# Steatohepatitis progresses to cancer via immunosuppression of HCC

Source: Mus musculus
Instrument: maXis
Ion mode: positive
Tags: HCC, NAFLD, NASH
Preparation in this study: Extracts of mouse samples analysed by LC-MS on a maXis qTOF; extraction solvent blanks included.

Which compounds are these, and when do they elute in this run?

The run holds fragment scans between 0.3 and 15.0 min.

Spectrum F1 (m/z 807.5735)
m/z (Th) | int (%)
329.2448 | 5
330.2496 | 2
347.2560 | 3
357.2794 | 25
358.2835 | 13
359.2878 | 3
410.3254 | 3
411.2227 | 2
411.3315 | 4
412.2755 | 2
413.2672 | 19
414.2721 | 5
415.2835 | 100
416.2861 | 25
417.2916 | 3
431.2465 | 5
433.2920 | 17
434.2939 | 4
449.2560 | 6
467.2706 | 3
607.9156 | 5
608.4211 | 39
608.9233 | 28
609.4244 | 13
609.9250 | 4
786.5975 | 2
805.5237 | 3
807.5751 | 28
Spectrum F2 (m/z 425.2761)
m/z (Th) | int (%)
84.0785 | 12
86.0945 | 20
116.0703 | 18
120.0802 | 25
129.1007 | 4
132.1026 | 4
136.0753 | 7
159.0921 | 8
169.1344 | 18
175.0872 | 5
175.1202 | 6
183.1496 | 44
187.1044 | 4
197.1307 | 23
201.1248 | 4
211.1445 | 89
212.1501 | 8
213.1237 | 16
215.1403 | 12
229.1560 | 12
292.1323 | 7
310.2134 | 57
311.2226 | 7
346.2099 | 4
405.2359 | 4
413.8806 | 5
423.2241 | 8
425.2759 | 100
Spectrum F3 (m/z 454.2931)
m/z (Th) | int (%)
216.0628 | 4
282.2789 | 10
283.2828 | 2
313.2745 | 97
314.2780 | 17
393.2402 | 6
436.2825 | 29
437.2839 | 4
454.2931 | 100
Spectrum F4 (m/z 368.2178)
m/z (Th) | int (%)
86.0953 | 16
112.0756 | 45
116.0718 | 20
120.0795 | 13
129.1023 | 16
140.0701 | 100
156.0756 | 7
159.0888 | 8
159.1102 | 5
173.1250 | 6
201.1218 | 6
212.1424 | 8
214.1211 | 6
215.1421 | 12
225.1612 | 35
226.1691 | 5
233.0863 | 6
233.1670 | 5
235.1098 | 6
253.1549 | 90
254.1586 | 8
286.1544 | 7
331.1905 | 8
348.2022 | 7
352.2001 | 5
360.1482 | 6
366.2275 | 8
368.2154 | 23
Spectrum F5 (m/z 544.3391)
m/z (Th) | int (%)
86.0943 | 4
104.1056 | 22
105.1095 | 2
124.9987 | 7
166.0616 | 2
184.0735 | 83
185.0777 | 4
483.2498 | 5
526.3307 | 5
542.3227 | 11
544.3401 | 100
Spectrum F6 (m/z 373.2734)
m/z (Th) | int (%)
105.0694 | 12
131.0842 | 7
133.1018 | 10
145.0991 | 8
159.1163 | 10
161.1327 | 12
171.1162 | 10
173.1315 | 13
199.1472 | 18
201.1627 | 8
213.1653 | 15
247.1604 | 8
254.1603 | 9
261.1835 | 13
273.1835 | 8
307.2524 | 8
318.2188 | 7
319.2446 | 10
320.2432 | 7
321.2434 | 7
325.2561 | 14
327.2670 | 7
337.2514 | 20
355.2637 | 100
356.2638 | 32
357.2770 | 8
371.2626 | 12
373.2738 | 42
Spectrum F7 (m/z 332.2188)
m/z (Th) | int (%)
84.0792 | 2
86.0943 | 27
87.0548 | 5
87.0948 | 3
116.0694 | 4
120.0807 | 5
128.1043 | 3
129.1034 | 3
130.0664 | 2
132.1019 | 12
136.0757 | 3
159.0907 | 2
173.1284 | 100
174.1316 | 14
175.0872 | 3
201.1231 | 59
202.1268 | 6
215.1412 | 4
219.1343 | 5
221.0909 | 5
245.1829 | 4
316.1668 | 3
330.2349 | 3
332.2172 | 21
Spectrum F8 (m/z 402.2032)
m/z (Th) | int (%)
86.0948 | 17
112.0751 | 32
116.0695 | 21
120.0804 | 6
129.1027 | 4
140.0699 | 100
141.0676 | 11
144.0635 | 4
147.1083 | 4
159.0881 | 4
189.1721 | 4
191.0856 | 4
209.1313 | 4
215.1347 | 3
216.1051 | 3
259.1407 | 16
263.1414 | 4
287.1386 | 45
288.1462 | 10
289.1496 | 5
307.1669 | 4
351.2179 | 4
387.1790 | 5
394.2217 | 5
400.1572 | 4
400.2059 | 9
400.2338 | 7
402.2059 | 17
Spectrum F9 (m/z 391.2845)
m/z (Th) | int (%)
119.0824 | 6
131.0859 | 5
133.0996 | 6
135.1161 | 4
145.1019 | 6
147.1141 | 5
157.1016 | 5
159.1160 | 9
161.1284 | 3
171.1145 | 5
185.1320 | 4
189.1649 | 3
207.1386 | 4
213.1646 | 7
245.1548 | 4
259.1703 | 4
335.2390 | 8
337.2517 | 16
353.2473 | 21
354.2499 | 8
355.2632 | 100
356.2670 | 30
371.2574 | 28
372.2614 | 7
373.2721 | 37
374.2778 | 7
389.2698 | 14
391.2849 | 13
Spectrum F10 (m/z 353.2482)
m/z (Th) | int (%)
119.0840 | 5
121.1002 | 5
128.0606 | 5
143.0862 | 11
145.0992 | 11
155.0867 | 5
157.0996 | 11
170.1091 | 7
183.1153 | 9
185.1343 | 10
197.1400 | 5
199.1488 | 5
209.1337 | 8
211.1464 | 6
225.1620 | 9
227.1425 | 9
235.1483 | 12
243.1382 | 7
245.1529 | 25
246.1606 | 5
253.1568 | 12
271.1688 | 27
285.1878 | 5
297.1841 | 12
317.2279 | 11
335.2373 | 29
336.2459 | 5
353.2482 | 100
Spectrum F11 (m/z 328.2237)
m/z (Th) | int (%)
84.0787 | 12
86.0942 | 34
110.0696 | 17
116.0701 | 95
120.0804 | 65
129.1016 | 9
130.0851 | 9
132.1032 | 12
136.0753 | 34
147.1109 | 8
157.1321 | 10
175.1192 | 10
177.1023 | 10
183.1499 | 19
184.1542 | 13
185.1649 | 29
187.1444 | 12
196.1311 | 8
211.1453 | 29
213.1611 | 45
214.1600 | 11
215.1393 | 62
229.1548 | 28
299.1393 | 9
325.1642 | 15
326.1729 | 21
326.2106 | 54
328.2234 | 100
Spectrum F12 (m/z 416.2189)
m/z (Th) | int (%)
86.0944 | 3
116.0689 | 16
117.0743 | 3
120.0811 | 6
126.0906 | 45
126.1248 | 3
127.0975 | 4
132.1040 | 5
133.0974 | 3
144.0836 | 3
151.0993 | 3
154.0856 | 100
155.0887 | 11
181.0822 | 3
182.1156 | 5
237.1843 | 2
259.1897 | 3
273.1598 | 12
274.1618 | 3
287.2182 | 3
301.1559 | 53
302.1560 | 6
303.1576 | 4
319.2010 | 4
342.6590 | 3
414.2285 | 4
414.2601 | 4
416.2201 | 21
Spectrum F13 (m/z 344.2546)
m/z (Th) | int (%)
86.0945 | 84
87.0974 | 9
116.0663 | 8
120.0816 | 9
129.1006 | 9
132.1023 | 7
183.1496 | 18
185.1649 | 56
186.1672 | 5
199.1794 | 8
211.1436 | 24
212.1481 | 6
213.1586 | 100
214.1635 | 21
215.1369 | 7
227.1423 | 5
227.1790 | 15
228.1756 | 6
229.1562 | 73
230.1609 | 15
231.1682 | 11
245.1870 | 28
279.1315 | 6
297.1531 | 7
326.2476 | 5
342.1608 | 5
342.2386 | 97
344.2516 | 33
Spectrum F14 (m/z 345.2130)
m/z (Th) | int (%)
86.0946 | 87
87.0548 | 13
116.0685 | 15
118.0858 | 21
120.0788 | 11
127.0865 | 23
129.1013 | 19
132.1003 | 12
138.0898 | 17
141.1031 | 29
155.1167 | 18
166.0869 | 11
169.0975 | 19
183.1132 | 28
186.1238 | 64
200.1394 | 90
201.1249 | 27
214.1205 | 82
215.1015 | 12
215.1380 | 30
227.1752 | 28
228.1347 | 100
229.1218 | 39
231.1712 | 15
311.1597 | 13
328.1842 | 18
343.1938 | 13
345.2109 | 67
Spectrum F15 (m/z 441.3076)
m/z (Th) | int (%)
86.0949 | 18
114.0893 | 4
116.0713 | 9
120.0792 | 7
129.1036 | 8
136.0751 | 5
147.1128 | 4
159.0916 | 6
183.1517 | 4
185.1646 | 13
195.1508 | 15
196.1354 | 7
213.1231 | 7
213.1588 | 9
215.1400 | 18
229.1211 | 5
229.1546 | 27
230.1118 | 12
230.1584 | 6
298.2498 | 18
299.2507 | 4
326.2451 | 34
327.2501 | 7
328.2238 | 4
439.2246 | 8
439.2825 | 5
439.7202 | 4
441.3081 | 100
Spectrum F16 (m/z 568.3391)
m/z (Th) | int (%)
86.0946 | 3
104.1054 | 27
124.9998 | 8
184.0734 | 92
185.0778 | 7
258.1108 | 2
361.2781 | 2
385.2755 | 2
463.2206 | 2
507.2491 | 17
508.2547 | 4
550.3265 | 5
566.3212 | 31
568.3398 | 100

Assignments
F1 (807.5735): Ion formula C48H80NaO8+; adduct and structure open. RT 6.8 min.
Assigned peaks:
357.2794: C24H37O2+
415.2835: C26H39O4+
807.5751: precursor
F2 (425.2761): C21H37N4O5+; most likely C21H36N4O5 as [M+H]+. No structure assigned. RT 2.9 min.
Assigned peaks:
116.0703: C5H10NO2+
120.0802: C8H10N+
136.0753: C8H10NO+
197.1307: C15H17+
211.1445: C11H19N2O2+
213.1237: C10H17N2O3+
215.1403: C13H17N3+•
229.1560: C14H19N3+•
311.2226: C19H27N4+
346.2099: C19H28N3O3+ (loss of C2H9NO2)
425.2759: precursor
Candidates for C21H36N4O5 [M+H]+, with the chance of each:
0.09 CC(C)CC(N)C(=O)N1CCCC1C(=O)NC(C(=O)N1CCCC1C(=O)O)C(C)C (in silico)
0.03 CCC(C)C(N)C(=O)N1CCCC1C(=O)NC(C(=O)N1CCCC1C(=O)O)C(C)C (in silico)
0.88 other
F3 (454.2931): Lipid: LPE 16:0 (C21H44NO7P, [M+H]+). RT 7.5 min.
Assigned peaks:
216.0628: C5H15NO6P+
282.2789: C18H36NO+
393.2402: C19H38O6P+ (loss of C2H7NO)
436.2825: C21H43NO6P+ (loss of H2O)
454.2931: precursor
F4 (368.2178): C18H30N3O5+; most likely C18H29N3O5 as [M+H]+. No structure assigned. Class: Polypeptides. (p = 0.95). RT 3.0 min.
Assigned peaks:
86.0953: C5H12N+
112.0756: C6H10NO+
120.0795: C8H10N+
129.1023: C6H13N2O+
140.0701: C7H10NO2+
156.0756: C6H10N3O2+
201.1218: C9H17N2O3+
212.1424: C15H18N+
215.1421: C15H19O+
235.1098: C17H15O+
253.1549: C13H21N2O3+
286.1544: C16H20N3O2+ (loss of C2H10O3)
368.2154: precursor
Candidates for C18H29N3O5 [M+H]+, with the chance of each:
0.09 CCC(C)C(NC(=O)C1CCCN1C(C)=O)C(=O)N1CCCC1C(=O)O (in silico)
0.08 CC(=O)N1CCCC1C(=O)NC(CC(C)C)C(=O)N1CCCC1C(=O)O (in silico)
0.83 other
F5 (544.3391): [M+H]+ of LPC 20:4, C28H50NO7P (rule-based lipid annotation). RT 7.3 min.
Assigned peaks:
104.1056: C5H14NO+
124.9987: C2H6O4P+
184.0735: C5H15NO4P+
544.3401: precursor
F6 (373.2734): Ion formula C24H37O3+; adduct and structure open. Class: Steroids and steroid derivatives. (p = 0.99). RT 6.4 min.
Assigned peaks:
105.0694: C8H9+
131.0842: C10H11+
159.1163: C12H15+
161.1327: C12H17+
171.1162: C13H15+
173.1315: C13H17+
199.1472: C15H19+
201.1627: C15H21+
261.1835: C17H25O2+
273.1835: C18H25O2+
327.2670: C23H35O+ (loss of CH2O2)
337.2514: C24H33O+ (loss of 2 H2O)
355.2637: C24H35O2+ (loss of H2O)
373.2738: precursor
F7 (332.2188): C15H30N3O5+; most likely C15H29N3O5 as [M+H]+. No structure assigned. RT 2.6 min.
Assigned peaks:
87.0548: C3H7N2O+
120.0807: C8H10N+
132.1019: C6H14NO2+
173.1284: C8H17N2O2+
201.1231: C9H17N2O3+
219.1343: C9H19N2O4+
332.2172: precursor
Candidates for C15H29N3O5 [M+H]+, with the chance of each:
0.23 Ser-Leu-Leu, CC(C)CC(NC(=O)C(CC(C)C)NC(=O)C(N)CO)C(=O)O
0.09 Ser-Leu-Ile, CCC(C)C(NC(=O)C(CC(C)C)NC(=O)C(N)CO)C(=O)O
0.07 Ser-Ile-Leu, CCC(C)C(NC(=O)C(N)CO)C(=O)NC(CC(C)C)C(=O)O
0.05 Ser-Ile-Ile, CCC(C)C(NC(=O)C(NC(=O)C(N)CO)C(C)CC)C(=O)O
0.56 other
F8 (402.2032): C21H28N3O5+; most likely C21H27N3O5 as [M+H]+. No structure assigned. (p = 0.94). RT 3.3 min.
Assigned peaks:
112.0751: C6H10NO+
116.0695: C5H10NO2+
120.0804: C8H10N+
140.0699: C7H10NO2+
191.0856: C15H11+
263.1414: C19H19O+
287.1386: C16H19N2O3+
Candidates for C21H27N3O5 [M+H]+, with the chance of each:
0.23 CC(=O)N1CCCC1C(=O)NC(Cc1ccccc1)C(=O)N1CCCC1C(=O)O (in silico)
0.77 other
F9 (391.2845): Ion formula C24H39O4+; adduct and structure open. (p = 1.00). RT 4.7 min.
Assigned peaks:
131.0859: C10H11+
157.1016: C12H13+
159.1160: C12H15+
185.1320: C14H17+
337.2517: C24H33O+ (loss of 3 H2O)
355.2632: C24H35O2+ (loss of 2 H2O)
373.2721: C24H37O3+ (loss of H2O)
391.2849: precursor
F10 (353.2482): Ion formula C24H33O2+; adduct and structure open. May be an in-source fragment. RT 5.2 min.
Assigned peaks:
121.1002: C9H13+
128.0606: C10H8+•
157.0996: C12H13+
170.1091: C13H14+•
183.1153: C14H15+
211.1464: C16H19+
225.1620: C17H21+
227.1425: C16H19O+
235.1483: C18H19+
243.1382: C16H19O2+
245.1529: C16H21O2+
246.1606: C16H22O2+•
253.1568: C18H21O+
271.1688: C18H23O2+ (loss of C6H10)
297.1841: C20H25O2+ (loss of C4H8)
335.2373: C24H31O+ (loss of H2O)
353.2482: precursor
F11 (328.2237): C16H30N3O4+; most likely C16H29N3O4 as [M+H]+. No structure assigned. (p = 0.95). RT 2.2 min.
Assigned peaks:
116.0701: C5H10NO2+
120.0804: C8H10N+
129.1016: C6H13N2O+
130.0851: C6H12NO2+
136.0753: C8H10NO+
157.1321: C8H17N2O+
177.1023: C10H13N2O+
185.1649: C10H21N2O+
187.1444: C9H19N2O2+
215.1393: C10H19N2O3+
229.1548: C11H21N2O3+ (loss of C5H9NO)
328.2234: precursor
F12 (416.2189): C22H30N3O5+; most likely C22H29N3O5 as [M+H]+. No structure assigned. RT 3.7 min.
Assigned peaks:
120.0811: C8H10N+
126.0906: C7H12NO+
154.0856: C8H12NO2+
273.1598: C16H21N2O2+
301.1559: C20H19N3+•
416.2201: precursor
F13 (344.2546): C17H34N3O4+; most likely C17H33N3O4 as [M+H]+. No structure assigned. RT 2.8 min.
Assigned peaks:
132.1023: C6H14NO2+
185.1649: C10H21N2O+
199.1794: C11H23N2O+
211.1436: C11H19N2O2+
213.1586: C11H21N2O2+
215.1369: C10H19N2O3+
229.1562: C14H19N3+•
231.1682: C11H23N2O3+
245.1870: C15H23N3+•
344.2516: precursor
F14 (345.2130): C15H29N4O5+; most likely C15H28N4O5 as [M+H]+. No structure assigned. (p = 0.98). RT 2.2 min.
Assigned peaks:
87.0548: C3H7N2O+
118.0858: C5H12NO2+
127.0865: C6H11N2O+
129.1013: C6H13N2O+
138.0898: C6H10N4+•
155.1167: C8H15N2O+
169.0975: C8H13N2O2+
183.1132: C9H15N2O2+
186.1238: C8H16N3O2+
200.1394: C9H18N3O2+
201.1249: C12H15N3+•
215.1015: C9H15N2O4+
215.1380: C10H19N2O3+
227.1752: C12H23N2O2+
231.1712: C14H21N3+•
328.1842: C15H26N3O5+ (loss of NH3)
345.2109: precursor
F15 (441.3076): C22H41N4O5+; most likely C22H40N4O5 as [M+H]+. No structure assigned. (p = 0.92). RT 2.8 min.
Assigned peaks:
136.0751: C8H10NO+
147.1128: C6H15N2O2+
159.0916: C10H11N2+
185.1646: C10H21N2O+
213.1231: C10H17N2O3+
213.1588: C11H21N2O2+
215.1400: C13H17N3+•
229.1211: C15H17O2+
229.1546: C11H21N2O3+
230.1118: C9H16N3O4+
441.3081: precursor
F16 (568.3391): Level 3: LPC 22:6 | C30H50NO7P | [M+H]+. RT 7.3 min.
Assigned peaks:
124.9998: C2H6O4P+
184.0734: C5H15NO4P+
550.3265: C30H49NO6P+ (loss of H2O)
568.3398: precursor
